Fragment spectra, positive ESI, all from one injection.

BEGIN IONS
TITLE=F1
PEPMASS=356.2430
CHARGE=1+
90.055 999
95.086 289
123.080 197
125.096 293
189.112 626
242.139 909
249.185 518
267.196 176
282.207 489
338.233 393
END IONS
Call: Likely formula C19H33NO5 ([M+H]+, ion C19H34NO5+). Class: Carboxylic acids and derivatives. Eluted at 1106 s.
Annotated peaks: 338.233 C19H32NO4+ (H2O lost); 282.207 C16H28NO3+ (C3H6O2 lost); 267.196 C16H27O3+ (C3H7NO2 lost); 249.185 C16H25O2+; 242.139 C12H20NO4+; 189.112 C9H17O4+; 125.096 C8H13O+; 123.080 C8H11O+; 95.086 C7H11+; 90.055 C3H8NO2+

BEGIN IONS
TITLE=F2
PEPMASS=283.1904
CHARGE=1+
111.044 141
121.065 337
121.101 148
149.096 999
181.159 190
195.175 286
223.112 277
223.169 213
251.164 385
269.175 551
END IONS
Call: The ion is C16H27O4+. Eluted at 1107 s.
Annotated peaks: 269.175 C15H25O4+ (CH2 lost); 251.164 C15H23O3+ (CH4O lost); 223.169 C14H23O2+ (C2H4O2 lost); 195.175 C13H23O+ (C3H4O3 lost); 181.159 C12H21O+; 149.096 C10H13O+; 121.101 C9H13+; 121.065 C8H9O+; 111.044 C6H7O2+

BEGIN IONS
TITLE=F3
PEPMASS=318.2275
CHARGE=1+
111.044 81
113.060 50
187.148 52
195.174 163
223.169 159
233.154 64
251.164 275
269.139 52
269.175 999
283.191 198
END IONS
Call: The ion is C16H32NO5+. Eluted at 1107 s.
Annotated peaks: 283.191 C16H27O4+ (H2O + NH3 lost); 269.175 C15H25O4+ (CH7NO lost); 251.164 C15H23O3+ (CH9NO2 lost); 233.154 C15H21O2+ (CH11NO3 lost); 223.169 C14H23O2+ (C2H9NO3 lost); 195.174 C13H23O+; 187.148 C14H19+; 113.060 C6H9O2+; 111.044 C6H7O2+

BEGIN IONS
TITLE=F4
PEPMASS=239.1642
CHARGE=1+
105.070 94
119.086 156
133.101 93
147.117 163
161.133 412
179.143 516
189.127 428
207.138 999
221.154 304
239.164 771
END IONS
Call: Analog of Methyl jasmonate (CCC=CCC1C(=O)CCC1CC(=O)OC); mass difference +14.0157, +CH2. 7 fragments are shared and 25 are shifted. Formula C14H22O3, [M+H]+. Suggests one more CH2 (methylated form or homolog). Treat the relationship as a lead only. Eluted at 1108 s.
Annotated peaks: 239.164 C14H23O3+ precursor; 221.154 C14H21O2+ (H2O lost); 207.138 C13H19O2+ (CH4O lost); 189.127 C13H17O+ (CH6O2 lost); 179.143 C12H19O+ (C2H4O2 lost); 161.133 C12H17+ (C2H6O3 lost); 147.117 C11H15+ (C3H8O3 lost); 133.101 C10H13+; 119.086 C9H11+; 105.070 C8H9+

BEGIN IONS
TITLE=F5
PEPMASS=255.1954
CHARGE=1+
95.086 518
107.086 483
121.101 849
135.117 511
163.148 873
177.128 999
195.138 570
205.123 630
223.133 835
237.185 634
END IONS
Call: The ion is C15H27O3+. Eluted at 1109 s.
Annotated peaks: 237.185 C15H25O2+ (H2O lost); 195.138 C12H19O2+ (C3H8O lost); 177.128 C12H17O+ (C3H10O2 lost); 163.148 C12H19+ (C3H8O3 lost); 135.117 C10H15+; 121.101 C9H13+; 107.086 C8H11+; 95.086 C7H11+

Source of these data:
Source given for the study: environmental samples
Preparation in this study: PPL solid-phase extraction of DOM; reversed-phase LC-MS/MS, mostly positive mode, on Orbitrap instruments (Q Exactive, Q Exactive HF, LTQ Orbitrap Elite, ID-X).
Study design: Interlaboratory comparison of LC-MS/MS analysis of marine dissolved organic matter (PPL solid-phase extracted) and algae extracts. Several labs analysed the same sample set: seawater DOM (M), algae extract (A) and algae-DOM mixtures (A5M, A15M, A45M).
Sample: method: laboratory 24; extract: PPL solid-phase extraction; material: marine dissolved organic matter, PPL extract
Title: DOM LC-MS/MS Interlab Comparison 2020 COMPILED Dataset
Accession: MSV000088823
